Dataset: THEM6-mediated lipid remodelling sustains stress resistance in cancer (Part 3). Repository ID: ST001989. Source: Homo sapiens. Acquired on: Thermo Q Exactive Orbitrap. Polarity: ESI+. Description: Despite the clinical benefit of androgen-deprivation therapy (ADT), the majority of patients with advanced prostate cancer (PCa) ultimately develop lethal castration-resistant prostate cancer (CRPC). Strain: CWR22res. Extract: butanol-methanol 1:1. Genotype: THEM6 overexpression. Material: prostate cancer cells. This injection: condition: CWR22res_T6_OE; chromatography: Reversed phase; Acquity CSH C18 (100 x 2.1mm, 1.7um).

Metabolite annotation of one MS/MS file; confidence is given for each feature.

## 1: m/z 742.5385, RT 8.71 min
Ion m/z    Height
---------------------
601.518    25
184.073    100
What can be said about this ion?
The ion is C41H77NO8P+.
Peak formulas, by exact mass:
184.073 C5H15NO4P+
601.518 C39H69O4+

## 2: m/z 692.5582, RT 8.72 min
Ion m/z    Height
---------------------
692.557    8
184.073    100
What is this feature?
Lipid PC O-30:0 (C38H78NO7P, [M+H]+); chains and positions are not fixed.
Peak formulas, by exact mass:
184.073 C5H15NO4P+
692.557 C38H79NO7P+ (precursor)

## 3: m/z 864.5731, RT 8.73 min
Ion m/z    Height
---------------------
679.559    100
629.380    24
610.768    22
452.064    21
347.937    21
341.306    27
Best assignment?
Lipid: PS 42:6 (C48H82NO10P, [M+H]+). Only the total of carbons and double bonds is known.
Peak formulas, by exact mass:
341.306 C24H39N+•
629.380 C33H58O9P+

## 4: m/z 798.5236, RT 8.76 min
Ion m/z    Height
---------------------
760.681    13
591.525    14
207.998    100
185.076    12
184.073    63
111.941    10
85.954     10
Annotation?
Lipid PS 35:1 (C41H78NO10P, [M+Na]+); chains and positions are not fixed. Another ion of the same compound would help confirm this.
Peak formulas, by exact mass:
207.998 C3H8NNaO6P+

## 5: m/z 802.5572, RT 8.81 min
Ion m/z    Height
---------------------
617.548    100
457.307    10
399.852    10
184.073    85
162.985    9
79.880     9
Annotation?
Fragments are those of a phosphatidylserine. Mass fits PS 37:2, C43H80NO10P, as [M+H]+. Only the total of carbons and double bonds is known.
Peak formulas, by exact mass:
457.307 C25H46O5P+
617.548 C40H73O4+

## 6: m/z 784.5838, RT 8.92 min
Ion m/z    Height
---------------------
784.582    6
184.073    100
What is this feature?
Ion C44H83NO8P+, likely [M+H]+ of C44H82NO8P; structure open.
Peak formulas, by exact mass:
184.073 C5H15NO4P+
784.582 C44H83NO8P+ (precursor)

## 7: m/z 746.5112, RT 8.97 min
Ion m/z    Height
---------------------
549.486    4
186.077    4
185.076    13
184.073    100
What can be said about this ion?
The ion is C41H74NNaO7P+. Another ion of the same compound would help confirm this.

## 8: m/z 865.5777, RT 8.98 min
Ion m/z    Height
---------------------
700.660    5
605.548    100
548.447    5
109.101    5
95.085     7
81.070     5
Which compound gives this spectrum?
Lipid PI 36:1 (C45H85O13P, [M+H]+); chains and positions are not fixed.
Peak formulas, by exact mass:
81.070 C6H9+
95.085 C7H11+
109.101 C8H13+
605.548 C39H73O4+

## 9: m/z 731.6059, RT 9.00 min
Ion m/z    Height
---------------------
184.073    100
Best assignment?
The ion is C41H84N2O6P+. Class: Sphingolipids.
Peak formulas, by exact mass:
184.073 C5H15NO4P+

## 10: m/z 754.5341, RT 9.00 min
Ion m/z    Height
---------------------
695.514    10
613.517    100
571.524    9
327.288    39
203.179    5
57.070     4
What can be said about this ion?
phosphatidylethanolamine; PE 37:4; C42H76NO8P; [M+H]+. Sum composition; the individual chains are not resolved.
Peak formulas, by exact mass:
57.070 C4H9+
203.179 C15H23+
327.288 C20H39O3+
613.517 C40H69O4+

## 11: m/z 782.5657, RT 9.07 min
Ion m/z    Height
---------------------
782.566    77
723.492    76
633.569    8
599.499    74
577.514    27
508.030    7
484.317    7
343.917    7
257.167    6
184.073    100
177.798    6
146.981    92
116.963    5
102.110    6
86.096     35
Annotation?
The ion is C42H82NNaO8P+. Class: Glycerophospholipids.
Peak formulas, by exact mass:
86.096 C5H12N+
146.981 C2H5NaO4P+
577.514 C35H70NaO4+
723.492 C39H73NaO8P+ loss of C3H9N
782.566 C42H82NNaO8P+ (precursor)

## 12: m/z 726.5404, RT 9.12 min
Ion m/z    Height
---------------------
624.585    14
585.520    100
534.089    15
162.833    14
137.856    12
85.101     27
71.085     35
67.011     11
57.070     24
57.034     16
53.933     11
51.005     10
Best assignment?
The ion is C41H77NO7P+.
Peak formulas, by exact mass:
57.034 C3H5O+
57.070 C4H9+
71.085 C5H11+
85.101 C6H13+
585.520 C39H69O3+

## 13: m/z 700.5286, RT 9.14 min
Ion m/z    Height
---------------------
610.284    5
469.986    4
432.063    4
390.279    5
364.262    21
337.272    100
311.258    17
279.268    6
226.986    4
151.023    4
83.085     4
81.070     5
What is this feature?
Ion C39H75NO7P+, likely [M+H]+ of C39H74NO7P; structure open.
Peak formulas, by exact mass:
81.070 C6H9+
83.085 C6H11+
279.268 C19H35O+
311.258 C19H35O3+
337.272 C21H37O3+
364.262 C25H34NO+

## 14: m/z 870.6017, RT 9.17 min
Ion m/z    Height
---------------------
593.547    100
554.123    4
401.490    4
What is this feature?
[M+NH4]+ of PI 35:0, C44H85O13P (rule-based lipid annotation). Sum composition; the individual chains are not resolved.
Peak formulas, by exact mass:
593.547 C38H73O4+

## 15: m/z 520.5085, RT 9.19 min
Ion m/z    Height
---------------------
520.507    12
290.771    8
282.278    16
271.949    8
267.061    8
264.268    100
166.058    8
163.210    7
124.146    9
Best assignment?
The ion is C34H66NO2+. Class: Sphingolipids.
Peak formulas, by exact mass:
264.268 C18H34N+
282.278 C18H36NO+
520.507 C34H66NO2+ (precursor)

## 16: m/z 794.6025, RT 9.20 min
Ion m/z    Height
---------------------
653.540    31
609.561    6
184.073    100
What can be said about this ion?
[M+H]+ of PC O-38:5, C46H84NO7P (rule-based lipid annotation).
Peak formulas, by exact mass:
184.073 C5H15NO4P+
609.561 C42H73O2+

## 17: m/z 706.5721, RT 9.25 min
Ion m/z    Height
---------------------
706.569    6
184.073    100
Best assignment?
Lipid: PC O-31:0 (C39H80NO7P, [M+H]+).
Peak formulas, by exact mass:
184.073 C5H15NO4P+
706.569 C39H81NO7P+ (precursor)

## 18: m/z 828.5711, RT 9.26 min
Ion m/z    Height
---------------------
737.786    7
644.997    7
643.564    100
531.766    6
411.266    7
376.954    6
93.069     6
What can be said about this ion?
The ion is C43H84NNaO10P+. Another ion of the same compound would help confirm this.
Peak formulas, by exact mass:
93.069 C7H9+

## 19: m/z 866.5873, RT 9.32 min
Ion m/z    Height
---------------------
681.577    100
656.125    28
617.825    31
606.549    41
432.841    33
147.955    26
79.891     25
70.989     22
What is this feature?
Lipid: PS 42:5 (C48H84NO10P, [M+H]+). Only the total of carbons and double bonds is known.
Peak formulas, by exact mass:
147.955 C3HO5P+•

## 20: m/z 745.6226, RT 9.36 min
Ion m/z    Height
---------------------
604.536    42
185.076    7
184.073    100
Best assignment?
Level 3: SM 37:1;O2 | C42H85N2O6P | [M+H]+. Only the total of carbons and double bonds is known.
Peak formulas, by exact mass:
184.073 C5H15NO4P+

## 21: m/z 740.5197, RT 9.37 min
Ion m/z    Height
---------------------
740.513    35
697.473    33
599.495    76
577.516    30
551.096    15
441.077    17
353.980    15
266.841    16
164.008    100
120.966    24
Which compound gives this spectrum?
Lipid PE 34:1 (C39H76NO8P, [M+Na]+); chains and positions are not fixed. Another ion of the same compound would help confirm this.
Peak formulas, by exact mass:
164.008 C2H8NNaO4P+
697.473 C37H71NaO8P+ loss of C2H5N
740.513 C39H76NNaO8P+ (precursor)

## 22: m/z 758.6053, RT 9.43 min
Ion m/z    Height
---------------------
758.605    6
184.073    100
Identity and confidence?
The ion is best explained as C43H85NO7P+.
Peak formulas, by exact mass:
184.073 C5H15NO4P+
758.605 C43H85NO7P+ (precursor)
